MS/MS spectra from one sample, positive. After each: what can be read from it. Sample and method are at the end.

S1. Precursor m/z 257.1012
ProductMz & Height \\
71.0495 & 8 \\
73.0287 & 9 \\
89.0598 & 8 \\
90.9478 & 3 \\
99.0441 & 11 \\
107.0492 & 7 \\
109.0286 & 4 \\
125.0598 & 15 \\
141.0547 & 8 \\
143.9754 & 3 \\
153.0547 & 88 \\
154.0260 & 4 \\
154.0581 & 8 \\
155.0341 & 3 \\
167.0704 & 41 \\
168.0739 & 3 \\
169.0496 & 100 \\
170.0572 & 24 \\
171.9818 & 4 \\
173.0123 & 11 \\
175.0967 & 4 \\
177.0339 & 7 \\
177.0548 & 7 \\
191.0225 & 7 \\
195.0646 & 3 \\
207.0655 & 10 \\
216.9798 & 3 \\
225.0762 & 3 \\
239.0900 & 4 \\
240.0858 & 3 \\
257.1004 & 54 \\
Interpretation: Ion formula probably C12H17O6+. Confidence 0.56. Retention 30 s.
Peak assignments: 257.1004 C12H17O6+ precursor; 207.0655 C11H11O4+ loss of CH6O2; 177.0548 C10H9O3+ loss of C2H8O3; 170.0572 C8H10O4+•; 169.0496 C8H9O4+ loss of C4H8O2; 167.0704 C9H11O3+ loss of C3H6O3; 153.0547 C8H9O3+; 141.0547 C7H9O3+; 125.0598 C7H9O2+; 107.0492 C7H7O+; 99.0441 C5H7O2+; 89.0598 C4H9O2+; 73.0287 C3H5O2+; 71.0495 C4H7O+

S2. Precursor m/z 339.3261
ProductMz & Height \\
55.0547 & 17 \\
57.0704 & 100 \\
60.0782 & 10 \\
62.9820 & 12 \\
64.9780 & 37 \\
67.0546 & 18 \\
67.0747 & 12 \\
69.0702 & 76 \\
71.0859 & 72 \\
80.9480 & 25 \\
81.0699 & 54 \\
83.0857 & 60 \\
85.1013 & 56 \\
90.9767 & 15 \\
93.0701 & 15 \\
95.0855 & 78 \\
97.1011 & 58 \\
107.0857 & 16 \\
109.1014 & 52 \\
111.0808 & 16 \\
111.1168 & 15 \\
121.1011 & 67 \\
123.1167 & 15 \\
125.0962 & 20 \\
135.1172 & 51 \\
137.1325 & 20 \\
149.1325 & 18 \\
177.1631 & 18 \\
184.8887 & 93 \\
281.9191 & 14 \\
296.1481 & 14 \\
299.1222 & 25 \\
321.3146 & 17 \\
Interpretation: Ion formula C22H43O2+; adduct and structure open. Likely class: Fatty Acyls. Confidence 1.00. Retention 317 s.
Peak assignments: 321.3146 C22H41O+ loss of H2O; 177.1631 C13H21+; 149.1325 C11H17+; 137.1325 C10H17+; 135.1172 C10H15+; 125.0962 C8H13O+; 123.1167 C9H15+; 121.1011 C9H13+; 111.1168 C8H15+; 111.0808 C7H11O+; 109.1014 C8H13+; 107.0857 C8H11+; 97.1011 C7H13+; 95.0855 C7H11+; 93.0701 C7H9+; 85.1013 C6H13+; 83.0857 C6H11+; 81.0699 C6H9+; 71.0859 C5H11+; 69.0702 C5H9+; 67.0546 C5H7+; 57.0704 C4H9+; 55.0547 C4H7+

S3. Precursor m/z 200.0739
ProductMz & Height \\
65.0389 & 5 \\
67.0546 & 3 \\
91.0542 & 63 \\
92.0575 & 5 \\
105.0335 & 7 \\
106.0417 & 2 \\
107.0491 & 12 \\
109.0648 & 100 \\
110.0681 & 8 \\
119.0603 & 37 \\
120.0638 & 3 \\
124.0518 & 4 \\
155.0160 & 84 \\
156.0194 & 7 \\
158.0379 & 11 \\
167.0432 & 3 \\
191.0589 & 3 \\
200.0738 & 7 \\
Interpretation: Ion formula C9H14NO2S+; adduct and structure open. Likely class: Benzene and substituted derivatives. Confidence 1.00. Retention 172 s.
Peak assignments: 200.0738 C9H14NO2S+ precursor; 155.0160 C7H7O2S+ loss of C2H7N; 109.0648 C7H9O+ loss of C2H5NOS; 107.0491 C7H7O+ loss of C2H7NOS; 105.0335 C7H5O+ loss of C2H9NOS; 91.0542 C7H7+; 65.0389 C5H5+

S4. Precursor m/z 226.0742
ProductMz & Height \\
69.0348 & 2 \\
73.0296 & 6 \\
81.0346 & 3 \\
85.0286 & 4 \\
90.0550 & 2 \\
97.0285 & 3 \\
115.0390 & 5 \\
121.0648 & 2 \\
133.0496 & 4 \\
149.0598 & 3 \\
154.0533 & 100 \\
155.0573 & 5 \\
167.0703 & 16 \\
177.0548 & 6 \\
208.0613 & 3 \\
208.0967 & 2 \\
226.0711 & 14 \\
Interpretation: Ion formula C7H16NO5S+; adduct and structure open. This ion alone may not settle the call. Confidence 0.93. Retention 22 s.
Peak assignments: 154.0533 C4H12NO3S+ loss of C3H4O2; 133.0496 C5H9O4+ loss of C2H7NOS; 115.0390 C5H7O3+

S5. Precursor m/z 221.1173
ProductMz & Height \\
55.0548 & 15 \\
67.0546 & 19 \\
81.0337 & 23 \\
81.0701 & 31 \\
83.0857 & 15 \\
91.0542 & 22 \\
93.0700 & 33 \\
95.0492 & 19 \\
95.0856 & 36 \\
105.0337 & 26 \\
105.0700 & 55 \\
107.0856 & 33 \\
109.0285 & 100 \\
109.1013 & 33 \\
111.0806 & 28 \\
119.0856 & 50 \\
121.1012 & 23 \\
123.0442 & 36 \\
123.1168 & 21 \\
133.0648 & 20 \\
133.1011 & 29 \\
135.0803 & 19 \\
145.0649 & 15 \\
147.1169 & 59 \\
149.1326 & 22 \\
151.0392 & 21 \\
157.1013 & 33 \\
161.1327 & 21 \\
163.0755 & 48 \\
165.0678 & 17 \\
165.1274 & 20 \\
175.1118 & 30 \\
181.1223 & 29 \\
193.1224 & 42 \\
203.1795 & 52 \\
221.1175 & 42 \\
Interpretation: Ion formula C13H17O3+; adduct and structure open. Confidence 1.00. Retention 185 s.
Peak assignments: 221.1175 C13H17O3+ precursor; 193.1224 C12H17O2+ loss of CO; 175.1118 C12H15O+ loss of CH2O2; 165.1274 C11H17O+ loss of C2O2; 163.0755 C10H11O2+ loss of C3H6O; 157.1013 C12H13+ loss of CH2O2 + H2O; 151.0392 C8H7O3+ loss of C5H10; 149.1326 C11H17+ loss of C2O3; 147.1169 C11H15+ loss of C2H2O3; 145.0649 C10H9O+ loss of C3H8O2; 135.0803 C9H11O+ loss of C4H6O2; 133.1011 C10H13+ loss of C3H4O3; 133.0648 C9H9O+ loss of C4H8O2; 123.1168 C9H15+ loss of C4H2O3; 123.0442 C7H7O2+ loss of C6H10O; 121.1012 C9H13+; 119.0856 C9H11+; 111.0806 C7H11O+; 109.1013 C8H13+; 109.0285 C6H5O2+; 107.0856 C8H11+; 105.0700 C8H9+; 105.0337 C7H5O+; 95.0856 C7H11+; 95.0492 C6H7O+; 93.0700 C7H9+; 91.0542 C7H7+; 83.0857 C6H11+; 81.0701 C6H9+; 81.0337 C5H5O+; 67.0546 C5H7+; 55.0548 C4H7+
Candidates for C13H18O4 [M+H-H2O]+, with the chance of each: 8-(5-formylfuran-2-yl)octanoic acid, O=Cc1ccc(CCCCCCCC(=O)O)o1, p=0.37; not listed, p=0.63

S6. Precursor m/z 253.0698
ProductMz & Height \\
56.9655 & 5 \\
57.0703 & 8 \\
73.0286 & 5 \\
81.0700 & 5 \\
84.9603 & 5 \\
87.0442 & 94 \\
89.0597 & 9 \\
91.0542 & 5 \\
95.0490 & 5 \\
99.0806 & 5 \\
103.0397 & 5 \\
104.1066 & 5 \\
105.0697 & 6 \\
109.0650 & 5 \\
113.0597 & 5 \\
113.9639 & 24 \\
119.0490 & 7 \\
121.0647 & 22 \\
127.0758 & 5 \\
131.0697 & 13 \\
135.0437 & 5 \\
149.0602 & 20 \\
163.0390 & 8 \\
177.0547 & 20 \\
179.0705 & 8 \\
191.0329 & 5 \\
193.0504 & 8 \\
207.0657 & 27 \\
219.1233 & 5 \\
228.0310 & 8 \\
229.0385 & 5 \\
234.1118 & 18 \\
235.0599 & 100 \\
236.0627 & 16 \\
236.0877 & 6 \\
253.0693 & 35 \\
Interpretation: Ion formula probably C12H13O6+. Confidence 0.90. Retention 44 s.
Peak assignments: 253.0693 C12H13O6+ precursor; 235.0599 C12H11O5+ loss of H2O; 207.0657 C11H11O4+ loss of CH2O2; 193.0504 C10H9O4+ loss of C2H4O2; 191.0329 C10H7O4+ loss of C2H6O2; 179.0705 C10H11O3+ loss of C2H2O3; 177.0547 C10H9O3+ loss of C2H4O3; 163.0390 C9H7O3+ loss of C3H6O3; 149.0602 C9H9O2+; 135.0437 C8H7O2+; 121.0647 C8H9O+; 119.0490 C8H7O+; 113.0597 C6H9O2+; 109.0650 C7H9O+; 105.0697 C8H9+; 103.0397 C4H7O3+; 95.0490 C6H7O+; 91.0542 C7H7+; 89.0597 C4H9O2+; 87.0442 C4H7O2+; 81.0700 C6H9+; 73.0286 C3H5O2+; 57.0703 C4H9+

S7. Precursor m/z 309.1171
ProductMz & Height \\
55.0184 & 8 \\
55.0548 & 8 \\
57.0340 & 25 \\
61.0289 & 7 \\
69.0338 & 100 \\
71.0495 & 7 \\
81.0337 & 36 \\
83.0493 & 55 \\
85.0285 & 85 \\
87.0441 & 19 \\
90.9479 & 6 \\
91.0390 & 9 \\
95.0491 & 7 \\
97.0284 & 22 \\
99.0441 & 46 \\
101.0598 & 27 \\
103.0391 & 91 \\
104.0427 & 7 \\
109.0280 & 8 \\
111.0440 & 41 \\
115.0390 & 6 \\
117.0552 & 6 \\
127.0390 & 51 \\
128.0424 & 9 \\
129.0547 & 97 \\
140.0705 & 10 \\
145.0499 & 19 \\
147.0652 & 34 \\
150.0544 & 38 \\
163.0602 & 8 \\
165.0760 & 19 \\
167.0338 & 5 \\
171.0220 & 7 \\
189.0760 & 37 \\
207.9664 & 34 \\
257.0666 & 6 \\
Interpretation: Ion formula C12H21O9+; adduct and structure open. Confidence 0.98. Retention 24 s.
Peak assignments: 257.0666 C11H13O7+ loss of CH8O2; 189.0760 C8H13O5+; 167.0338 C8H7O4+; 165.0760 C6H13O5+; 163.0602 C6H11O5+; 147.0652 C6H11O4+; 145.0499 C6H9O4+; 129.0547 C6H9O3+; 127.0390 C6H7O3+; 117.0552 C5H9O3+; 115.0390 C5H7O3+; 111.0440 C6H7O2+; 109.0280 C6H5O2+; 103.0391 C4H7O3+; 101.0598 C5H9O2+; 99.0441 C5H7O2+; 97.0284 C5H5O2+; 95.0491 C6H7O+; 91.0390 C3H7O3+; 87.0441 C4H7O2+; 85.0285 C4H5O2+; 83.0493 C5H7O+; 81.0337 C5H5O+; 71.0495 C4H7O+; 69.0338 C4H5O+; 61.0289 C2H5O2+; 57.0340 C3H5O+; 55.0548 C4H7+; 55.0184 C3H3O+

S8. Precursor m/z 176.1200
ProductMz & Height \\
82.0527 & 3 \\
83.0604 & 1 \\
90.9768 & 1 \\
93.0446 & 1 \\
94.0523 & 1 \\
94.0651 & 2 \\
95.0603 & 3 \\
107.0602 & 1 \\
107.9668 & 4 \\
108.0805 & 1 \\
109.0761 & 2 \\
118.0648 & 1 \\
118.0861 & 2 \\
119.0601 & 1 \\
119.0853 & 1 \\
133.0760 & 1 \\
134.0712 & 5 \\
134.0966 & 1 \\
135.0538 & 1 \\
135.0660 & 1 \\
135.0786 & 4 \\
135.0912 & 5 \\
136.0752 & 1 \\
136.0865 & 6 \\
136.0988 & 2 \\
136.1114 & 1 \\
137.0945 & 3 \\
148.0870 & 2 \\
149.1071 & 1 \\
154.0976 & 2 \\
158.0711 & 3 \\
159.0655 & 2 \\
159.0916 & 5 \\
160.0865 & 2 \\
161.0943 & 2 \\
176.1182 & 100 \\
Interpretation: Ion formula C10H14N3+; adduct and structure open. Confidence 0.92. Retention 461 s.
Peak assignments: 176.1182 C10H14N3+ precursor; 161.0943 C9H11N3+•; 160.0865 C9H10N3+ loss of CH4; 159.0916 C10H11N2+ loss of NH3; 149.1071 C9H13N2+ loss of HCN; 148.0870 C8H10N3+ loss of C2H4; 137.0945 C7H11N3+•; 136.1114 C9H14N+ loss of CN2; 136.0988 C8H12N2+•; 136.0865 C7H10N3+ loss of C3H4; 135.0912 C8H11N2+ loss of C2H3N; 135.0786 C7H9N3+•; 134.0966 C9H12N+ loss of CH2N2; 134.0712 C7H8N3+ loss of C3H6; 133.0760 C8H9N2+ loss of C2H5N; 119.0853 C9H11+ loss of CH3N3; 119.0601 C7H7N2+ loss of C3H7N; 118.0648 C8H8N+ loss of C2H6N2; 109.0761 C6H9N2+ loss of C4H5N; 108.0805 C7H10N+ loss of C3H4N2; 107.0602 C6H7N2+ loss of C4H7N; 95.0603 C5H7N2+ loss of C5H7N; 94.0651 C6H8N+ loss of C4H6N2; 94.0523 C5H6N2+•; 93.0446 C5H5N2+ loss of C5H9N; 83.0604 C4H7N2+ loss of C6H7N

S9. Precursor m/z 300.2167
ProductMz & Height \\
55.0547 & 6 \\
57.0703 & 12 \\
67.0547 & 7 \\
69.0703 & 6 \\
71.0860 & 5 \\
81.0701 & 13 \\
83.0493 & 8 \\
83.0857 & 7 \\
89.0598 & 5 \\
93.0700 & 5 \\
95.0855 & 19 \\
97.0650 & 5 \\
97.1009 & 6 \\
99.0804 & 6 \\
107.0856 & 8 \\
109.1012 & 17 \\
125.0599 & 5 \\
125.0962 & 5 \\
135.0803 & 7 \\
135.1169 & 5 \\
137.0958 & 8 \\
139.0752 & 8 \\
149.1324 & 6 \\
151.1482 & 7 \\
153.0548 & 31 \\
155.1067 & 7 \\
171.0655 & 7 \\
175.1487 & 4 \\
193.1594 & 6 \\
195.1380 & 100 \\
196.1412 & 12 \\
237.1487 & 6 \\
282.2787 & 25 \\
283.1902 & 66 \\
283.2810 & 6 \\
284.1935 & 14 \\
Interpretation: C16H30NO4+; most likely C16H26O4 as [M+NH4]+. No structure assigned. Confidence 0.91. Retention 241 s.
Peak assignments: 283.1902 C16H27O4+ loss of NH3; 237.1487 C14H21O3+ loss of C2H9NO; 195.1380 C12H19O2+; 193.1594 C13H21O+; 175.1487 C13H19+; 171.0655 C8H11O4+; 155.1067 C9H15O2+; 153.0548 C8H9O3+; 151.1482 C11H19+; 149.1324 C11H17+; 139.0752 C8H11O2+; 137.0958 C9H13O+; 135.1169 C10H15+; 135.0803 C9H11O+; 125.0962 C8H13O+; 125.0599 C7H9O2+; 109.1012 C8H13+; 107.0856 C8H11+; 99.0804 C6H11O+; 97.1009 C7H13+; 97.0650 C6H9O+; 95.0855 C7H11+; 93.0700 C7H9+; 83.0857 C6H11+; 83.0493 C5H7O+; 81.0701 C6H9+; 71.0860 C5H11+; 69.0703 C5H9+; 67.0547 C5H7+; 57.0703 C4H9+; 55.0547 C4H7+

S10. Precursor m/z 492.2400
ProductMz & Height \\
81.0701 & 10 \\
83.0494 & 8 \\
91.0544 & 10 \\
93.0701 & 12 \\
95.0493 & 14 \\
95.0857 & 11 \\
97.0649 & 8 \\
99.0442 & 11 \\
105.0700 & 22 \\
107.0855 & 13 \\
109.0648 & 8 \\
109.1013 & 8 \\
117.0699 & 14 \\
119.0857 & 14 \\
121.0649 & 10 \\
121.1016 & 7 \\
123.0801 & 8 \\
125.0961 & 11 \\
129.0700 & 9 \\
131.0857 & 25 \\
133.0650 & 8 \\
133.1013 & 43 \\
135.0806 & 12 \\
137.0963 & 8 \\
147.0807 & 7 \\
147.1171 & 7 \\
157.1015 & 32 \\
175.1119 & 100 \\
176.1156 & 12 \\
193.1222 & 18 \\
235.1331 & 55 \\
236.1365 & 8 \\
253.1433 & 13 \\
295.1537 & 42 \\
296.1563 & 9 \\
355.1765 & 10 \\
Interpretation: C22H38NO11+; most likely C22H34O11 as [M+NH4]+. No structure assigned. Confidence 0.96. Retention 194 s.
Peak assignments: 355.1765 C18H27O7+; 295.1537 C16H23O5+; 253.1433 C14H21O4+; 235.1331 C14H19O3+; 193.1222 C12H17O2+; 175.1119 C12H15O+; 157.1015 C12H13+; 147.1171 C11H15+; 147.0807 C10H11O+; 137.0963 C9H13O+; 135.0806 C9H11O+; 133.1013 C10H13+; 133.0650 C9H9O+; 131.0857 C10H11+; 129.0700 C10H9+; 125.0961 C8H13O+; 123.0801 C8H11O+; 121.1016 C9H13+; 121.0649 C8H9O+; 119.0857 C9H11+; 117.0699 C9H9+; 109.1013 C8H13+; 109.0648 C7H9O+; 107.0855 C8H11+; 105.0700 C8H9+; 99.0442 C5H7O2+; 97.0649 C6H9O+; 95.0857 C7H11+; 95.0493 C6H7O+; 93.0701 C7H9+; 91.0544 C7H7+; 83.0494 C5H7O+; 81.0701 C6H9+

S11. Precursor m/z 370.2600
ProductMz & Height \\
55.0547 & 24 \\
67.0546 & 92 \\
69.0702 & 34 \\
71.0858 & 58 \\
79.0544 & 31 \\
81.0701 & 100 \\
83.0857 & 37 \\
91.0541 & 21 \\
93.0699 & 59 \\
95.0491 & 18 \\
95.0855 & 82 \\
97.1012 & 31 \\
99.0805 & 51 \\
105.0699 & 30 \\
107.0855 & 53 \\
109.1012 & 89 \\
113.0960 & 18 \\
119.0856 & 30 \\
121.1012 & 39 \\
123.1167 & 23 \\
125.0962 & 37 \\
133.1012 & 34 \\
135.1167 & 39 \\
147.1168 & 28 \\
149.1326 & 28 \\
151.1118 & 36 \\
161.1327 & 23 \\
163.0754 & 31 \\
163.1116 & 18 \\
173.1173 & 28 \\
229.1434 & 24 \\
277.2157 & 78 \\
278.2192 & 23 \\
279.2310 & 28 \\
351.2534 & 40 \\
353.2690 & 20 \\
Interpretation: Ion formula probably C20H36NO5+. Confidence 0.75. Retention 206 s.
Peak assignments: 279.2310 C18H31O2+ loss of C2H5NO3; 277.2157 C18H29O2+ loss of C2H7NO3; 229.1434 C12H21O4+; 173.1173 C9H17O3+; 163.1116 C11H15O+; 163.0754 C10H11O2+; 161.1327 C12H17+; 151.1118 C10H15O+; 149.1326 C11H17+; 147.1168 C11H15+; 135.1167 C10H15+; 133.1012 C10H13+; 125.0962 C8H13O+; 123.1167 C9H15+; 121.1012 C9H13+; 119.0856 C9H11+; 113.0960 C7H13O+; 109.1012 C8H13+; 107.0855 C8H11+; 105.0699 C8H9+; 99.0805 C6H11O+; 97.1012 C7H13+; 95.0855 C7H11+; 95.0491 C6H7O+; 93.0699 C7H9+; 91.0541 C7H7+; 83.0857 C6H11+; 81.0701 C6H9+; 79.0544 C6H7+; 71.0858 C5H11+; 69.0702 C5H9+; 67.0546 C5H7+; 55.0547 C4H7+

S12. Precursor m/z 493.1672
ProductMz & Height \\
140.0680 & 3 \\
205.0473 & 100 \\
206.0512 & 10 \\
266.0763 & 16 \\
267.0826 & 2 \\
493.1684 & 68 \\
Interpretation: C22H30NaO11+; most likely C22H30O11 as [M+Na]+. No structure assigned. Confidence 0.95. Retention 99 s.
Peak assignments: 493.1684 C22H30NaO11+ precursor; 266.0763 C11H15NaO6+•; 205.0473 C9H10NaO4+
Candidates for C22H30O11 [M+Na]+, with the chance of each: COc1cc(C(O)C(CO)Oc2c(OC)cc(C(O)C(O)CO)cc2OC)cc(OC)c1O (in silico), p=0.18; not listed, p=0.82

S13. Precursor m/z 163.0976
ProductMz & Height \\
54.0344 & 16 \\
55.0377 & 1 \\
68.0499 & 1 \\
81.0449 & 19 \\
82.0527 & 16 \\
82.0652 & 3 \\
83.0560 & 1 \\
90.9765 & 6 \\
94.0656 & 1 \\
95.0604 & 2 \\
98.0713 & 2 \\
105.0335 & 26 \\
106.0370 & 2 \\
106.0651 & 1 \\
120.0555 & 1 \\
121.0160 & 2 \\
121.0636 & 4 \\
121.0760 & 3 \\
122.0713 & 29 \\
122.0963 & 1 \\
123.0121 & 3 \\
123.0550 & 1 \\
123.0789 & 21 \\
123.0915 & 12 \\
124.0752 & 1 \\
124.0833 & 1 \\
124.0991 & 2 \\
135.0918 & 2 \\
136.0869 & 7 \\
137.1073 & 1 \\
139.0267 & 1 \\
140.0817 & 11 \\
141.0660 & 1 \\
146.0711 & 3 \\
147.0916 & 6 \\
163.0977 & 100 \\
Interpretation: Ion formula C8H11N4+; adduct and structure open. Confidence 1.00. Retention 404 s.
Peak assignments: 163.0977 C8H11N4+ precursor; 146.0711 C8H8N3+ loss of NH3; 136.0869 C7H10N3+ loss of HCN; 123.0915 C7H11N2+ loss of CN2; 123.0789 C6H9N3+•; 122.0713 C6H8N3+ loss of C2H3N; 121.0760 C7H9N2+ loss of CH2N2; 121.0636 C6H7N3+•; 98.0713 C4H8N3+ loss of C4H3N; 95.0604 C5H7N2+ loss of C3H4N2; 82.0652 C5H8N+ loss of C3H3N3; 81.0449 C4H5N2+ loss of C4H6N2; 54.0344 C3H4N+

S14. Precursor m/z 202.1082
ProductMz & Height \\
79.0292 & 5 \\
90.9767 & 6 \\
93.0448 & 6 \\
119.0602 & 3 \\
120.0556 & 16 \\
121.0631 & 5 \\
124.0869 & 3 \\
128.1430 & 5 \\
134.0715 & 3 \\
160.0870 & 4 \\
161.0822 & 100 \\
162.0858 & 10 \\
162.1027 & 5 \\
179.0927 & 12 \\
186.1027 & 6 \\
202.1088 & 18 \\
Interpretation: Ion formula C10H12N5+; adduct and structure open. Confidence 0.99. Retention 452 s.
Peak assignments: 202.1088 C10H12N5+ precursor; 162.1027 C9H12N3+ loss of CN2; 161.0822 C8H9N4+ loss of C2H3N; 160.0870 C9H10N3+ loss of CH2N2; 120.0556 C6H6N3+ loss of C4H6N2; 93.0448 C5H5N2+; 79.0292 C4H3N2+

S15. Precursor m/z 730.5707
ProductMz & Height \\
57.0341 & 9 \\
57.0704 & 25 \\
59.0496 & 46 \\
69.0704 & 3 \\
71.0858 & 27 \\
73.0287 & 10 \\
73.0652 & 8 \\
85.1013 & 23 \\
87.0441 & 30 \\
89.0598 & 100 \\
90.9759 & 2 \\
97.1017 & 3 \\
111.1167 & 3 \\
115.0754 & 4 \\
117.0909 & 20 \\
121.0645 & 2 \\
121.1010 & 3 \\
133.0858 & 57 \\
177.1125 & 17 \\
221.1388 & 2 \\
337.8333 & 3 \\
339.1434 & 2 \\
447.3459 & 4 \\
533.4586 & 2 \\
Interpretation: C37H80NO12+; most likely C37H76O12 as [M+NH4]+. No structure assigned. Confidence 0.90. Retention 315 s.
Peak assignments: 177.1125 C8H17O4+; 133.0858 C6H13O3+; 117.0909 C6H13O2+; 115.0754 C6H11O2+; 89.0598 C4H9O2+; 87.0441 C4H7O2+; 85.1013 C6H13+; 73.0652 C4H9O+; 73.0287 C3H5O2+; 71.0858 C5H11+; 59.0496 C3H7O+; 57.0704 C4H9+; 57.0341 C3H5O+
Candidates for C37H76O12 [M+NH4]+, with the chance of each: CCCCCCCCCCCCCCCOCCOCCOCCOCCOCCOCCOCCOCCOCCOCCOCCO, p=0.30; not listed, p=0.70

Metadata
Species: Homo sapiens
Instrument: Q Exactive
Time: day 3
Material: arm skin swab
Extract: ethanol-water (9:1)
Method: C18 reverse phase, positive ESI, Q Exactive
